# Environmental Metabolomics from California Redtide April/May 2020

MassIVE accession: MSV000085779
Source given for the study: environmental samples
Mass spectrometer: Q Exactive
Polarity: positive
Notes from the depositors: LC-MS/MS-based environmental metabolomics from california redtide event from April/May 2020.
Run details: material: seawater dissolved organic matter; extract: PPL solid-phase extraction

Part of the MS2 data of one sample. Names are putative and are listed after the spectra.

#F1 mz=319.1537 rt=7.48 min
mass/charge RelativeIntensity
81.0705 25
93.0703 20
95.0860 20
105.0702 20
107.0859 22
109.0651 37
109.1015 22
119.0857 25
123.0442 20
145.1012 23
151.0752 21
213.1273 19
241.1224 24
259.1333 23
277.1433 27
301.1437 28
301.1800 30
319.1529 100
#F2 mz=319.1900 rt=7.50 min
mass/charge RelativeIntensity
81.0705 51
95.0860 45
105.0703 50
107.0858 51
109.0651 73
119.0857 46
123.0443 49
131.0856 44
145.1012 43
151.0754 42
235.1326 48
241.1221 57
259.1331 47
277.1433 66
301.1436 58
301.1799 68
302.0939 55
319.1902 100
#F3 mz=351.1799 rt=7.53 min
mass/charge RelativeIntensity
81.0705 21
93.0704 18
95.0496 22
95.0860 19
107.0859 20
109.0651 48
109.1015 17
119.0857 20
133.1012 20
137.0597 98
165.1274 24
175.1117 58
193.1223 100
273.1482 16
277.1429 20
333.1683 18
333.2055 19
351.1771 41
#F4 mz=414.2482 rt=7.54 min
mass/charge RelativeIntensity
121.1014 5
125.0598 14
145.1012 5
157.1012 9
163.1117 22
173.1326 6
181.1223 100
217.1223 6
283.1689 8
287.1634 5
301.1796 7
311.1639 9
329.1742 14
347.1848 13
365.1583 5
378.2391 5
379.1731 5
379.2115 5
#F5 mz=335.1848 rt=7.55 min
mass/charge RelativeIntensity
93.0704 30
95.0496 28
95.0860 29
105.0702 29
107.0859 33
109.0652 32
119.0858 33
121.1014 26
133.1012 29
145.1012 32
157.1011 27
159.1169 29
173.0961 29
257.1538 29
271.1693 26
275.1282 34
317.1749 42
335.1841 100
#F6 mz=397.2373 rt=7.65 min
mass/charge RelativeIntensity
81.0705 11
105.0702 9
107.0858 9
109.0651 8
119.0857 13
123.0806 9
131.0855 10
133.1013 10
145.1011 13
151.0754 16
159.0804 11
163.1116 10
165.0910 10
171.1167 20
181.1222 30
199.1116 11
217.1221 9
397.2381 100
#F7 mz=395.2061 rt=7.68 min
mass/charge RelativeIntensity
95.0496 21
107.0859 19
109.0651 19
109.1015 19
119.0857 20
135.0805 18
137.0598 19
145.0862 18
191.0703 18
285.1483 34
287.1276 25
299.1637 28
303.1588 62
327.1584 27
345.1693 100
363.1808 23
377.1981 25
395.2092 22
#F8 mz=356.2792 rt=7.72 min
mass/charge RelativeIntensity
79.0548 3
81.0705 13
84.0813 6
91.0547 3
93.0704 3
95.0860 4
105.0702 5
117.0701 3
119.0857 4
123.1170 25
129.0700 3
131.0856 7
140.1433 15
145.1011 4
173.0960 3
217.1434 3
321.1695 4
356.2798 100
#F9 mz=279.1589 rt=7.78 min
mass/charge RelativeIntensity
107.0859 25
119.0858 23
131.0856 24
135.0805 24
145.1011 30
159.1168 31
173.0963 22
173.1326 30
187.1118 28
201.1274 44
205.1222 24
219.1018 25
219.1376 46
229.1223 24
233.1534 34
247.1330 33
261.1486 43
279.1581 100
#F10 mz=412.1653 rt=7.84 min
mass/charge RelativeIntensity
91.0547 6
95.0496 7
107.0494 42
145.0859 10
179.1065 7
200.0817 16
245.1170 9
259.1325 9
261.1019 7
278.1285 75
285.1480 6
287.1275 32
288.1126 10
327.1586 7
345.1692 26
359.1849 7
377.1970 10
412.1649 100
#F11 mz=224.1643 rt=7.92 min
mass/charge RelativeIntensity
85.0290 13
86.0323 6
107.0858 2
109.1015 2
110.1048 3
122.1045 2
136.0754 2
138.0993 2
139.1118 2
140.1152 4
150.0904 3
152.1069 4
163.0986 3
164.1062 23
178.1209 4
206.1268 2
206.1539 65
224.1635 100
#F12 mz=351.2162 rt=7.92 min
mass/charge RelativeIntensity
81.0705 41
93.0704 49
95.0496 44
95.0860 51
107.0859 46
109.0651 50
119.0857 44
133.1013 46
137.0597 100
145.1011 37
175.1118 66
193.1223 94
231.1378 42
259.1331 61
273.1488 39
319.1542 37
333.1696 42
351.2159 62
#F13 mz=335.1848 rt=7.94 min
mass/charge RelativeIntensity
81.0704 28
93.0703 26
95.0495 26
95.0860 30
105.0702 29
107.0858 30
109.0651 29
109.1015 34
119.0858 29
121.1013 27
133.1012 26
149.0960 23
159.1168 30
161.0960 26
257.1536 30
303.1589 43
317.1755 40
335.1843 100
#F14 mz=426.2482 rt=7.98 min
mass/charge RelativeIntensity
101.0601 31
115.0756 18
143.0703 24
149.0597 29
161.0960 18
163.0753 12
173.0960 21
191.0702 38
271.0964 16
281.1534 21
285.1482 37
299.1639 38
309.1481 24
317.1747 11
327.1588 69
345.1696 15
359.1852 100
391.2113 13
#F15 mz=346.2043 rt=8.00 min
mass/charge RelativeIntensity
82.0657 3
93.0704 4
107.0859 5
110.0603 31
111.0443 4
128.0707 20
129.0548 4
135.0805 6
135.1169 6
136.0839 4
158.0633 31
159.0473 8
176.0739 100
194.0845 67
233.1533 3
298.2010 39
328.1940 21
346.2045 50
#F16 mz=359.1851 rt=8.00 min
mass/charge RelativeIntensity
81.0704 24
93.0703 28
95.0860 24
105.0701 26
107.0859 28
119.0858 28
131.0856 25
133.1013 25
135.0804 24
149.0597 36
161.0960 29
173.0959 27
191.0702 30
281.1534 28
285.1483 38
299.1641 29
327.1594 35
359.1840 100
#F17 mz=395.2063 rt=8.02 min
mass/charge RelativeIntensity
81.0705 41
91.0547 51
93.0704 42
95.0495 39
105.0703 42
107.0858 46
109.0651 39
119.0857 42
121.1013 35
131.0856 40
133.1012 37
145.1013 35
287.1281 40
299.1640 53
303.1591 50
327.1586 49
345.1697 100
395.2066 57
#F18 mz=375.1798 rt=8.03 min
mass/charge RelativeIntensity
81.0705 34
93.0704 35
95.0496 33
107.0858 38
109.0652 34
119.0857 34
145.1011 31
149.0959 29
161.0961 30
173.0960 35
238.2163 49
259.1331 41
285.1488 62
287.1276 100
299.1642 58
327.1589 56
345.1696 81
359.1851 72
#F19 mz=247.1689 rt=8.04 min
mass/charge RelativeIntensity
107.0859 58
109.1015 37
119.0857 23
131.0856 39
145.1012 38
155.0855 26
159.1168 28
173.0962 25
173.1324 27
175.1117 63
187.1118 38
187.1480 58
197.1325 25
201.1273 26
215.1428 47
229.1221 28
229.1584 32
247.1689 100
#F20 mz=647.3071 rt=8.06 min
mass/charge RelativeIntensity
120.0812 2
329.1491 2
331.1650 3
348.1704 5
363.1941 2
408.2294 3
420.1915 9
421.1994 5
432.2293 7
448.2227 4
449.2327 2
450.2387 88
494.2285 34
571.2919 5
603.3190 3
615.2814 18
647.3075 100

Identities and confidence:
F1 (319.1537): The ion is C18H23O5+.
Candidates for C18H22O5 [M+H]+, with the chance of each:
- Laurycolactone A, CC1=CC(=O)C2(C)C1CC(=O)C1(C)C3C(=O)OC(C3C)C(O)C21 0.12
- 3-hydroxy-5,17-dioxo-4,5-secoestra-2,10-diene-3-oic acid, CC12CCC3C(=CC=C(O)C(=O)O)C(=O)CCC3C1CCC2=O 0.03
- something else 0.85
F2 (319.1900): The ion is C19H27O4+.
F3 (351.1799): The ion is C19H27O6+.
F4 (414.2482): Likely formula C21H32O7 ([M+NH4]+, ion C21H36NO7+).
F5 (335.1848): The ion is C19H27O5+.
F6 (397.2373): The ion is C25H33O4+. Class: Prenol lipids.
F7 (395.2061): Likely formula C21H30O7 ([M+H]+, ion C21H31O7+).
F8 (356.2792): The ion is C20H38NO4+.
F9 (279.1589): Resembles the [M+H]+ spectrum of parthenolide (C=C1C(=O)OC2C1CCC(C)=CCCC1(C)OC21, m/z 249.1485); the precursor differs by +CH2O. 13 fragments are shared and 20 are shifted. Likely C16H22O4, observed as [M+H]+. The link is tentative.
F10 (412.1653): Coelenteramide, O=C(Cc1ccc(O)cc1)Nc1ncc(-c2ccc(O)cc2)nc1Cc1ccccc1 or a close isomer (C25H21N3O3, [M+H]+).
Candidates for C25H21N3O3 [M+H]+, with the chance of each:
- Coelenteramide, O=C(Cc1ccc(O)cc1)Nc1ncc(-c2ccc(O)cc2)nc1Cc1ccccc1 0.50
- something else 0.50
F11 (224.1643): The ion is C13H22NO2+.
F12 (351.2162): Likely formula C20H30O5 ([M+H]+, ion C20H31O5+).
F13 (335.1848): The ion is C19H27O5+.
F14 (426.2482): Likely formula C22H32O7 ([M+NH4]+, ion C22H36NO7+).
F15 (346.2043): Tentative composition C17H32NO4S+.
F16 (359.1851): The ion is C21H27O5+.
F17 (395.2063): Likely formula C21H30O7 ([M+H]+, ion C21H31O7+).
F18 (375.1798): Tentative composition C21H27O6+.
F19 (247.1689): The ion is C16H23O2+.
F20 (647.3071): Likely formula C35H42N4O8 ([M+H]+, ion C35H43N4O8+). Class: Tetrapyrroles and derivatives.
